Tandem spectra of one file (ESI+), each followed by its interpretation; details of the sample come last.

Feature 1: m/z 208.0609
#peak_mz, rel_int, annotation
208.0603, 0.17, C10H10NO4+ (precursor)
196.1259, 0.03, 
190.0515, 0.26, C10H8NO3+ loss of H2O
162.0549, 1.00, C9H8NO2+ loss of CH2O2
161.0430, 0.03, 
150.0668, 0.03, 
148.0370, 0.06, 
144.0430, 0.15, 
144.0196, 0.03, 
105.0335, 0.08, C7H5O+
Assignment: Likely formula C10H9NO4 ([M+H]+, ion C10H10NO4+). Confidence 0.94. RT = 0.7 min

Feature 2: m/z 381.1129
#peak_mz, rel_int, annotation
284.0637, 0.06, C9H18NO5S2+ loss of C3H8NNaO
222.0561, 0.05, 
221.0629, 0.07, 
221.0412, 0.06, C7H13N2O2S2+
220.0619, 0.37, C6H15NNaO4S+
202.0514, 1.00, 
123.0107, 0.05, C3H7O3S+
122.0950, 0.47, C6H13NNa+
119.9668, 0.07, 
108.0526, 0.05, 
Assignment: Composition C12H26N2NaO6S2+; not identified further. Likely class: Organic sulfuric acids and derivatives. Confidence 0.96. RT = 0.8 min

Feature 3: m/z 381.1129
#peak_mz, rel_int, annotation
314.0313, 0.03, 
220.0613, 0.14, C6H15NNaO4S+
220.0339, 0.05, 
203.0544, 0.09, 
202.1208, 0.03, 
202.0520, 1.00, 
200.1424, 0.03, 
152.9574, 0.03, 
122.0938, 0.38, C6H13NNa+
119.9672, 0.03, 
Assignment: Composition C12H26N2NaO6S2+; not identified further. Likely class: Organic sulfuric acids and derivatives. Confidence 0.96. RT = 0.8 min

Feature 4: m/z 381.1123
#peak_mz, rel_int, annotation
351.0175, 0.03, 
243.0799, 0.04, C10H15N2O3S+
221.0637, 0.07, 
220.0590, 0.37, 
204.0492, 0.07, 
203.0505, 0.11, 
202.0515, 1.00, 
140.1042, 0.05, C6H15NNaO+
122.0947, 0.64, C6H13NNa+
119.9711, 0.08, 
Assignment: Composition C12H26N2NaO6S2+; not identified further. Likely class: Organic sulfuric acids and derivatives. Confidence 0.96. RT = 0.8 min

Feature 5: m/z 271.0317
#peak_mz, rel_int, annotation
271.0315, 0.50, C9H11N4O2S2+ (precursor)
269.1749, 0.07, 
158.0051, 0.03, 
157.0134, 0.07, 
156.0112, 1.00, C6H6NO2S+
108.0442, 0.16, C6H6NO+
92.0497, 0.12, C6H6N+
Assignment: [M+H]+ of sulfamethizole (C9H10N4O2S2); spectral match. Cc1nnc(NS(=O)(=O)c2ccc(N)cc2)s1 Isomers are not excluded. Compound class: Benzenoids / Benzene and substituted derivatives. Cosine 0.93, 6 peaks. RT = 2.2 min

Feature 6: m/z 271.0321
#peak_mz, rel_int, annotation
271.0314, 0.53, C9H11N4O2S2+ (precursor)
269.1733, 0.03, 
158.0070, 0.04, 
157.0141, 0.07, 
156.0110, 1.00, C6H6NO2S+
116.0269, 0.04, C3H6N3S+
108.0445, 0.15, C6H6NO+
92.0492, 0.16, C6H6N+
Assignment: sulfamethizole, C9H10N4O2S2, [M+H]+, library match (level 2). SMILES Cc1nnc(NS(=O)(=O)c2ccc(N)cc2)s1. Compound class: Benzenoids > Benzene and substituted derivatives. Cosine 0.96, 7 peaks. RT = 2.2 min

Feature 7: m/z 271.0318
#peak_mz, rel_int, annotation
271.0316, 0.54, C9H11N4O2S2+ (precursor)
158.0065, 0.03, 
157.0144, 0.08, 
156.0112, 1.00, C6H6NO2S+
116.0282, 0.04, C3H6N3S+
108.0440, 0.17, C6H6NO+
92.0490, 0.11, C6H6N+
Assignment: Neutral formula C9H10N4O2S2 ([M+H]+); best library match sulfamethizole, SMILES Cc1nnc(NS(=O)(=O)c2ccc(N)cc2)s1. Regioisomers cannot be ruled out by MS2. Compound class: Benzenoids > Benzene and substituted derivatives. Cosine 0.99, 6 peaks. RT = 2.2 min

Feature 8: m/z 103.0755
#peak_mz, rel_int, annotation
103.0762, 1.00, C5H11O2+ (precursor)
95.0352, 0.07, 
79.0238, 0.12, 
75.0433, 0.47, C3H7O2+ loss of C2H4
Assignment: Likely formula C5H10O2 ([M+H]+, ion C5H11O2+). Confidence 0.98. RT = 2.3 min.
Structure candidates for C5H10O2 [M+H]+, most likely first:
  Ethyl propionate, CCOC(=O)CC: 0.30
  Methyl butyrate, CCCC(=O)OC: 0.10
  something else: 0.60

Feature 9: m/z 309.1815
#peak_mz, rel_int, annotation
309.1807, 0.73, C16H25N2O4+ (precursor)
292.1748, 0.16, 
291.1702, 1.00, C16H23N2O3+ loss of H2O
273.0834, 0.05, 
184.0972, 0.11, C9H14NO3+
166.0859, 0.21, C9H12NO2+
164.0739, 0.09, 
126.0908, 0.61, C7H12NO+
86.0977, 0.05, C5H12N+
83.0863, 0.07, C6H11+
Assignment: Ion formula probably C16H25N2O4+. Confidence 0.89. RT = 2.9 min

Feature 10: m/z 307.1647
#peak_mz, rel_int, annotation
307.1634, 0.90, C16H23N2O4+ (precursor)
305.1484, 0.16, 
290.1394, 0.48, C16H20NO4+ loss of NH3
289.1526, 1.00, C16H21N2O3+ loss of H2O
272.1275, 0.26, C16H18NO3+ loss of H2O + NH3
202.1243, 0.13, C13H16NO+
164.0697, 0.12, C9H10NO2+
150.0562, 0.28, C8H8NO2+
140.1059, 0.28, C8H14NO+
122.0606, 0.24, C7H8NO+
Assignment: Likely formula C16H22N2O4 ([M+H]+, ion C16H23N2O4+). Confidence 0.71. RT = 3.2 min

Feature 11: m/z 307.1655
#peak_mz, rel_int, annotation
307.1675, 0.40, C16H23N2O4+ (precursor)
291.1401, 0.07, 
290.1581, 0.16, 
290.1365, 0.12, C16H20NO4+ loss of NH3
289.1547, 1.00, C16H21N2O3+ loss of H2O
272.1243, 0.08, 
164.0702, 0.08, C9H10NO2+
150.0583, 0.12, 
138.0918, 0.14, C8H12NO+
122.0596, 0.16, C7H8NO+
Assignment: Likely formula C16H22N2O4 ([M+H]+, ion C16H23N2O4+). Confidence 0.88. RT = 3.2 min

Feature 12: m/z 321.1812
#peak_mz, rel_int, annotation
321.1800, 1.00, C17H25N2O4+ (precursor)
303.1700, 0.92, C17H23N2O3+ loss of H2O
293.1864, 0.38, C16H25N2O3+ loss of CO
275.1751, 0.32, C16H23N2O2+ loss of CH2O2
196.0975, 0.53, C10H14NO3+
178.0868, 0.51, C10H12NO2+
168.1020, 0.96, C9H14NO2+
150.0916, 0.58, C9H12NO+
136.0757, 0.36, C8H10NO+
126.0914, 0.32, C7H12NO+
Assignment: Composition C17H25N2O4+; not identified further. Confidence 1.00. RT = 3.3 min

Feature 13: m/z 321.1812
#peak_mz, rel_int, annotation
321.1815, 1.00, C17H25N2O4+ (precursor)
303.1711, 0.93, C17H23N2O3+ loss of H2O
293.1859, 0.40, C16H25N2O3+ loss of CO
275.1755, 0.26, C16H23N2O2+ loss of CH2O2
196.0970, 0.49, C10H14NO3+
178.0864, 0.52, C10H12NO2+
168.1022, 0.94, C9H14NO2+
150.0918, 0.46, C9H12NO+
136.0756, 0.26, C8H10NO+
126.0910, 0.29, C7H12NO+
Assignment: Composition C17H25N2O4+; not identified further. Confidence 1.00. RT = 3.3 min

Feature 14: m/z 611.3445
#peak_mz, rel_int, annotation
611.3422, 1.00, C33H47N4O7+ (precursor)
594.3475, 0.19, 
593.3318, 0.40, C33H45N4O6+ loss of H2O
469.2560, 0.16, C28H37O6+
468.2493, 0.52, C26H34N3O5+
345.1771, 0.09, 
344.1709, 0.30, C16H26NO7+
343.1679, 0.20, 
301.1531, 0.11, 
285.1599, 0.13, C17H21N2O2+
Assignment: Likely formula C33H46N4O7 ([M+H]+, ion C33H47N4O7+). Likely class: Tetrapyrroles and derivatives. Confidence 0.92. RT = 3.4 min

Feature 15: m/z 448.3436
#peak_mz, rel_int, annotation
448.3399, 0.50, C27H46NO4+ (precursor)
432.3341, 0.03, 
431.3380, 0.32, 
430.3327, 1.00, C27H44NO3+ loss of H2O
428.3153, 0.05, 
273.2222, 0.11, C19H29O+
255.2069, 0.06, 
252.0931, 0.03, 
161.1340, 0.04, 
128.0670, 0.04, 
Assignment: Composition C27H46NO4+; not identified further. Likely class: Steroids and steroid derivatives. Confidence 1.00. RT = 3.5 min

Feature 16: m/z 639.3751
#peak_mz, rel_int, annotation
639.3732, 0.92, C35H51N4O7+ (precursor)
594.3334, 0.34, 
593.3329, 0.87, C33H45N4O6+ loss of C2H6O
469.2520, 0.31, 
468.2492, 1.00, C26H34N3O5+
345.1770, 0.12, 
344.1727, 0.41, 
343.1660, 0.20, C19H23N2O4+
301.1546, 0.14, C17H21N2O3+
285.1590, 0.13, C17H21N2O2+
Assignment: Likely formula C35H50N4O7 ([M+H]+, ion C35H51N4O7+). Likely class: Tetrapyrroles and derivatives. Confidence 0.91. RT = 3.7 min

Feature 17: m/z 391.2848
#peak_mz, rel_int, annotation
391.2838, 0.38, C24H39O4+ (precursor)
374.2758, 0.19, 
373.2721, 0.39, C24H37O3+ loss of H2O
356.2656, 0.17, 
355.2637, 1.00, C24H35O2+ loss of 2 H2O
343.2617, 0.13, C23H35O2+ loss of CH4O2
161.1347, 0.08, 
159.1179, 0.08, C12H15+
145.1004, 0.07, C11H13+
135.1172, 0.07, C10H15+
Assignment: Composition C24H39O4+; not identified further. Likely class: Steroids and steroid derivatives. Confidence 1.00. RT = 3.8 min

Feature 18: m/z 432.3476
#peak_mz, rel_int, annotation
430.3243, 0.06, 
415.3405, 0.24, 
414.3361, 1.00, C27H44NO2+ loss of H2O
414.2914, 0.10, 
412.2408, 0.04, 
407.0425, 0.06, 
185.1278, 0.05, 
185.1006, 0.05, 
140.1089, 0.05, 
112.0746, 0.09, C6H10NO+
Assignment: Composition C27H46NO3+; not identified further. Confidence 0.96. RT = 3.9 min

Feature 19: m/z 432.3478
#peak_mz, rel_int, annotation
432.3441, 0.34, C27H46NO3+ (precursor)
430.3266, 0.04, 
415.3400, 0.18, 
414.3378, 1.00, C27H44NO2+ loss of H2O
396.3387, 0.04, 
273.1982, 0.04, 
161.1318, 0.05, C12H17+
157.1002, 0.05, C12H13+
140.1078, 0.04, 
112.0756, 0.11, C6H10NO+
Assignment: Composition C27H46NO3+; not identified further. Confidence 1.00. RT = 3.9 min

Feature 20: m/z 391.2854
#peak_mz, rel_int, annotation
391.2873, 0.18, C24H39O4+ (precursor)
374.2762, 0.14, 
373.2772, 0.43, 
356.2648, 0.17, 
355.2646, 1.00, C24H35O2+ loss of 2 H2O
337.2550, 0.17, C24H33O+ loss of 3 H2O
309.2590, 0.15, C23H33+ loss of CH6O4
159.1140, 0.09, 
145.1040, 0.09, 
119.0855, 0.10, C9H11+
Assignment: Composition C24H39O4+; not identified further. Likely class: Steroids and steroid derivatives. Confidence 1.00. RT = 4.0 min

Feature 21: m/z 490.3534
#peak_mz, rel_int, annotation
490.3536, 1.00, C29H48NO5+ (precursor)
472.3432, 0.06, C29H46NO4+ loss of H2O
431.3366, 0.07, 
430.3315, 0.31, C27H44NO3+ loss of C2H4O2
413.3262, 0.04, C24H45O5+ loss of C5H3N
412.3176, 0.12, 
383.2951, 0.08, C26H39O2+
273.2210, 0.14, C19H29O+
255.2103, 0.07, C19H27+
161.1318, 0.09, C12H17+
Assignment: Likely formula C29H47NO5 ([M+H]+, ion C29H48NO5+). Likely class: Steroids and steroid derivatives. Confidence 0.93. RT = 4.0 min.
Structure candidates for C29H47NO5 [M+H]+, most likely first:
  CC(=O)OC1CC(CO)CNC12OC1CC3C4CCC5CC(O)CCC5(C)C4CCC3(C)C1C2C (in silico): 0.15
  CC(=O)OC1CCC2(C)C(CCC3C2CCC2(C)C3CC3OC4(NCC(CO)CC4O)C(C)C32)C1 (in silico): 0.03
  something else: 0.82

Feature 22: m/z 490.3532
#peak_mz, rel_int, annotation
490.3532, 1.00, C29H48NO5+ (precursor)
472.3434, 0.07, C29H46NO4+ loss of H2O
432.3365, 0.03, 
431.3364, 0.13, 
430.3330, 0.40, C27H44NO3+ loss of C2H4O2
412.3206, 0.07, C27H42NO2+ loss of C2H6O3
383.2951, 0.08, C26H39O2+
273.2209, 0.15, C19H29O+
255.2113, 0.07, C19H27+
161.1336, 0.10, C12H17+
Assignment: Likely formula C29H47NO5 ([M+H]+, ion C29H48NO5+). Likely class: Steroids and steroid derivatives. Confidence 0.94. RT = 4.0 min.
Structure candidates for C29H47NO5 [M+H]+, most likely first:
  CC(=O)OC1CC(CO)CNC12OC1CC3C4CCC5CC(O)CCC5(C)C4CCC3(C)C1C2C (in silico): 0.15
  CC(=O)OC1CCC2(C)C(CCC3C2CCC2(C)C3CC3OC4(NCC(CO)CC4O)C(C)C32)C1 (in silico): 0.03
  something else: 0.82

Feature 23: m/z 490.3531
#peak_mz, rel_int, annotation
490.3546, 1.00, C29H48NO5+ (precursor)
472.3424, 0.08, C29H46NO4+ loss of H2O
431.3330, 0.11, 
430.3321, 0.38, C27H44NO3+ loss of C2H4O2
413.3277, 0.04, C24H45O5+ loss of C5H3N
412.3210, 0.08, C27H42NO2+ loss of C2H6O3
383.2948, 0.09, C26H39O2+
273.2221, 0.12, C19H29O+
255.2101, 0.05, C19H27+
161.1322, 0.06, C12H17+
Assignment: Likely formula C29H47NO5 ([M+H]+, ion C29H48NO5+). Likely class: Steroids and steroid derivatives. Confidence 0.93. RT = 4.1 min.
Structure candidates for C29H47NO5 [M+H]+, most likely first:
  CC(=O)OC1CC(CO)CNC12OC1CC3C4CCC5CC(O)CCC5(C)C4CCC3(C)C1C2C (in silico): 0.15
  CC(=O)OC1CCC2(C)C(CCC3C2CCC2(C)C3CC3OC4(NCC(CO)CC4O)C(C)C32)C1 (in silico): 0.03
  something else: 0.82

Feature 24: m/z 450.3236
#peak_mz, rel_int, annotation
432.3137, 0.22, C26H42NO4+ loss of H2O
416.3069, 0.06, 
415.3051, 0.63, 
414.3003, 1.00, C26H40NO3+ loss of 2 H2O
339.2620, 0.15, 
252.1591, 0.07, C14H22NO3+
216.1828, 0.06, 
197.1329, 0.06, C15H17+
158.0798, 0.07, 
135.1169, 0.13, C10H15+
Assignment: Glycoursodeoxycholic acid, CC(CCC(=O)NCC(=O)O)C1CCC2C3C(O)CC4CC(O)CCC4(C)C3CCC12C or a close isomer (C26H43NO5, [M+H]+). Likely class: Steroids and steroid derivatives. Confidence 0.94. RT = 4.7 min

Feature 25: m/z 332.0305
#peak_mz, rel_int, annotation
332.0291, 0.14, C14H10ClF3NO3+ (precursor)
262.0054, 0.11, C13H6ClFNO2+ loss of CH4F2O
260.0089, 0.29, 
252.0641, 0.10, C13H9F3NO+ loss of CHClO2
248.0115, 0.12, C12H7ClNO3+ loss of C2H3F3
219.0428, 0.16, C13H6F3+
184.0765, 0.18, C12H10NO+
183.0679, 0.12, 
150.0616, 0.15, 
149.0601, 1.00, 
Assignment: Likely formula C14H9ClF3NO3 ([M+H]+, ion C14H10ClF3NO3+). Likely class: Benzoxazines. Confidence 0.93. RT = 4.8 min.
Structure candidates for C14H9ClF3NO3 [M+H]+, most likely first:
  8-hydroxyefavirenz, O=C1Nc2c(O)cc(Cl)cc2C(C#CC2CC2)(C(F)(F)F)O1: 0.11
  O=C1Nc2cc(O)c(Cl)cc2C(C#CC2CC2)(C(F)(F)F)O1: 0.10
  something else: 0.79

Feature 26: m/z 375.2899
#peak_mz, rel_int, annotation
358.2815, 0.21, 
357.2779, 1.00, C24H37O2+ loss of H2O
243.2080, 0.11, 
215.1770, 0.11, 
195.1420, 0.14, 
191.1763, 0.11, 
175.1458, 0.11, 
149.1346, 0.08, 
147.1170, 0.12, C11H15+
135.1171, 0.08, C10H15+
Assignment: Composition C24H39O3+; not identified further. Likely class: Steroids and steroid derivatives. Confidence 1.00. RT = 4.9 min

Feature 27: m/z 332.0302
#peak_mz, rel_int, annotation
332.0301, 0.41, C14H10ClF3NO3+ (precursor)
288.0404, 0.61, C13H10ClF3NO+ loss of CO2
268.0336, 0.54, 
260.0098, 0.19, C11H6ClF3NO+ loss of C3H4O2
253.0716, 0.23, 
250.0090, 0.22, C9H7ClF2NO3+ loss of C5H3F
248.0097, 1.00, 
233.0648, 0.21, 
219.0434, 0.18, C13H6F3+
184.0748, 0.25, C12H10NO+
Assignment: Likely formula C14H9ClF3NO3 ([M+H]+, ion C14H10ClF3NO3+). Confidence 0.98. RT = 4.9 min.
Structure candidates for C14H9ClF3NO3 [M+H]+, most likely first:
  8-hydroxyefavirenz, O=C1Nc2c(O)cc(Cl)cc2C(C#CC2CC2)(C(F)(F)F)O1: 0.21
  O=C1Nc2cc(O)c(Cl)cc2C(C#CC2CC2)(C(F)(F)F)O1: 0.09
  something else: 0.70

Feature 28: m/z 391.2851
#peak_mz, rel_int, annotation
374.2782, 0.23, 
373.2742, 1.00, C24H37O3+ loss of H2O
356.2697, 0.20, 
355.2628, 0.95, C24H35O2+ loss of 2 H2O
337.2515, 0.25, C24H33O+ loss of 3 H2O
310.2636, 0.21, 
309.2584, 0.95, C23H33+ loss of CH6O4
268.0356, 0.24, 
149.1329, 0.13, C11H17+
145.1010, 0.33, C11H13+
Assignment: Formula C24H38O4, ion [M+H]+. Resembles 12-Ketolithocholic acid (CC(CCC(=O)O)C1CCC2C3CCC4CC(O)CCC4(C)C3CC(=O)C12C) but not peak for peak; possibly an isomer. (Lipids and lipid-like molecules / Steroids and steroid derivatives). RT = 4.9 min

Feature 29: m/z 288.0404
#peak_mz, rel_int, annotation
288.0401, 1.00, C13H10ClF3NO+ (precursor)
268.0325, 0.19, C13H9ClF2NO+ loss of HF
253.0730, 0.12, 
252.0640, 0.08, C13H9F3NO+ loss of HCl
248.0074, 0.41, C10H6ClF3NO+ loss of C3H4
232.0550, 0.10, 
219.0453, 0.08, 
218.0396, 0.10, 
184.0732, 0.12, 
183.0699, 0.11, 
Assignment: Likely formula C13H9ClF3NO ([M+H]+, ion C13H10ClF3NO+). Confidence 0.95. RT = 4.9 min.
Structure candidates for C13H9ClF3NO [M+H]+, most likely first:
  Oc1cc(Cl)cc2c(C(F)(F)F)cc(C3CC3)nc12 (in silico): 0.11
  Oc1cc2nc(C3CC3)cc(C(F)(F)F)c2cc1Cl (in silico): 0.04
  something else: 0.85

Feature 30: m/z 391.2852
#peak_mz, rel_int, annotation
391.2816, 0.18, C24H39O4+ (precursor)
374.2812, 0.17, 
373.2728, 0.93, C24H37O3+ loss of H2O
356.2669, 0.25, 
355.2630, 1.00, C24H35O2+ loss of 2 H2O
337.2542, 0.23, C24H33O+ loss of 3 H2O
310.2643, 0.17, 
309.2578, 0.95, C23H33+ loss of CH6O4
268.0348, 0.16, 
145.1014, 0.30, C11H13+
Assignment: [M+H]+ of C24H38O4. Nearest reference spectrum 12-Ketolithocholic acid, CC(CCC(=O)O)C1CCC2C3CCC4CC(O)CCC4(C)C3CC(=O)C12C; the fit is partial, so an isomer is as likely. Belongs to Steroids and steroid derivatives. RT = 4.9 min

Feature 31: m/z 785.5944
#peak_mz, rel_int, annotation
785.5966, 0.12, C48H81O8+ (precursor)
376.2936, 0.04, 
375.2904, 0.17, C24H39O3+
359.2848, 0.04, 
358.2823, 0.27, 
357.2794, 1.00, C24H37O2+
339.2692, 0.07, C24H35O+
247.1696, 0.03, 
215.1786, 0.04, C16H23+
195.1391, 0.03, 
Assignment: Composition C48H81O8+; not identified further. Likely class: Steroids and steroid derivatives. Confidence 1.00. RT = 5.2 min.
Structure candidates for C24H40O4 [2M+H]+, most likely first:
  ChenoDeoxyCholic acid, CC(CCC(=O)O)C1CCC2C3C(O)CC4CC(O)CCC4(C)C3CCC12C: 0.30
  Hyodeoxycholic acid, CC(CCC(=O)O)C1CCC2C3CC(O)C4CC(O)CCC4(C)C3CCC12C: 0.06
  something else: 0.64

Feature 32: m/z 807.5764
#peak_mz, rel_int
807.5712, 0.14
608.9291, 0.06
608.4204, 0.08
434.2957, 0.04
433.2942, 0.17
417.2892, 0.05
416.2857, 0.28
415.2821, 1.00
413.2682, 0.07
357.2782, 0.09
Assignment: Composition C48H80NaO8+; not identified further. Likely class: Steroids and steroid derivatives. Confidence 1.00. RT = 5.2 min

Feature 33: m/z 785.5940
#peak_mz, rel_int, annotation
785.5946, 0.12, C48H81O8+ (precursor)
376.2920, 0.04, 
375.2892, 0.18, C24H39O3+
359.2856, 0.04, 
358.2832, 0.29, 
357.2789, 1.00, C24H37O2+
339.2673, 0.06, C24H35O+
247.1714, 0.03, 
221.1534, 0.04, 
215.1807, 0.04, C16H23+
Assignment: Composition C48H81O8+; not identified further. Likely class: Steroids and steroid derivatives. Confidence 1.00. RT = 5.3 min.
Structure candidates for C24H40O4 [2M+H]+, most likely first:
  ChenoDeoxyCholic acid, CC(CCC(=O)O)C1CCC2C3C(O)CC4CC(O)CCC4(C)C3CCC12C: 0.30
  Hyodeoxycholic acid, CC(CCC(=O)O)C1CCC2C3CC(O)C4CC(O)CCC4(C)C3CCC12C: 0.06
  something else: 0.64

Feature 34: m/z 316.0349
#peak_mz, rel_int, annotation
316.0341, 0.23, C14H10ClF3NO2+ (precursor)
272.0449, 0.47, C13H10ClF3N+ loss of CO2
252.0377, 0.21, C13H9ClF2N+ loss of CHFO2
246.0119, 0.23, 
244.0140, 0.76, C11H6ClF3N+ loss of C3H4O2
237.0756, 0.31, 
232.0134, 0.24, C10H6ClF3N+ loss of C4H4O2
224.0080, 0.28, 
168.0810, 0.43, C12H10N+
149.0607, 1.00, C9H9O2+
Assignment: Composition C14H10ClF3NO2+; not identified further. Confidence 1.00. RT = 5.3 min

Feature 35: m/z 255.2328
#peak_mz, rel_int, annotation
237.2215, 0.75, C16H29O+ loss of H2O
219.2125, 1.00, C16H27+ loss of 2 H2O
181.1582, 0.31, C12H21O+ loss of C4H10O
163.1472, 0.37, 
157.1209, 0.27, 
153.1275, 0.44, C10H17O+
139.1107, 0.46, C9H15O+
135.1178, 0.44, C10H15+
125.0969, 0.36, C8H13O+
109.1033, 0.28, 
Assignment: Composition C16H31O2+; not identified further. Confidence 1.00. RT = 5.5 min

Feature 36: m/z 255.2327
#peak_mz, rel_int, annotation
255.2305, 0.28, C16H31O2+ (precursor)
237.2222, 1.00, C16H29O+ loss of H2O
219.2117, 0.84, C16H27+ loss of 2 H2O
167.1432, 0.36, C11H19O+ loss of C5H12O
163.1497, 0.26, 
149.1328, 0.27, 
135.1189, 0.37, 
125.0966, 0.42, C8H13O+
97.1021, 0.34, C7H13+
83.0841, 0.55, 
Assignment: Composition C16H31O2+; not identified further. Confidence 1.00. RT = 5.6 min

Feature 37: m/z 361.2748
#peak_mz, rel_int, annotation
361.2749, 0.57, C23H37O3+ (precursor)
344.2727, 0.11, 
343.2598, 0.24, 
177.0891, 0.17, 
163.0759, 1.00, C10H11O2+
149.0587, 0.32, C9H9O2+
123.1168, 0.14, C9H15+
123.0442, 0.71, C7H7O2+
95.0863, 0.34, C7H11+
81.0688, 0.17, C6H9+
Assignment: Composition C23H37O3+; not identified further. Confidence 0.98. RT = 5.9 min.
Structure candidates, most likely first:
  Hansfordiol F, CC(=O)CCCCCCC=CCCCCCCCc1cc(O)cc(O)c1 as [M+H]+: 0.25
  CCC=CCC(O)CCC=CCCCCCCCc1cc(O)cc(O)c1 as [M+H]+: 0.09
  CCCCC(O)C(O)CC=CCCCCCCCCc1cc(O)cc(O)c1 as [M+H-H2O]+ (in silico): 0.03
  something else: 0.63

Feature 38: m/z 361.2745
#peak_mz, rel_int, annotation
361.2748, 0.26, C23H37O3+ (precursor)
343.2639, 0.14, C23H35O2+ loss of H2O
191.1071, 0.12, C12H15O2+
177.0966, 0.20, 
164.0797, 0.13, 
163.0761, 1.00, C10H11O2+
149.0611, 0.27, C9H9O2+
123.0456, 0.73, 
109.1023, 0.22, C8H13+
95.0825, 0.15, 
Assignment: Composition C23H37O3+; not identified further. Confidence 0.99. RT = 5.9 min.
Structure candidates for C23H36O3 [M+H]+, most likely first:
  CCC=CCC(O)CCC=CCCCCCCCc1cc(O)cc(O)c1: 0.07
  Hansfordiol D, CC(O)CCCC=CCC=CCCCCCCCc1cc(O)cc(O)c1: 0.05
  1-(3,5-dihydroxyphenyl)heptadec-10-en-2-one, CCCCCCC=CCCCCCCCC(=O)Cc1cc(O)cc(O)c1: 0.03
  something else: 0.85

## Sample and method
Species: Homo sapiens
Acquired on: impact
Sample metadata: material: feces; clinical group: healthy; time: day 12; method: C18 reverse phase, ESI positive, Maxis Impact HD; extract: ethanol-water (9:1)
Dataset: Malawi Legume Study
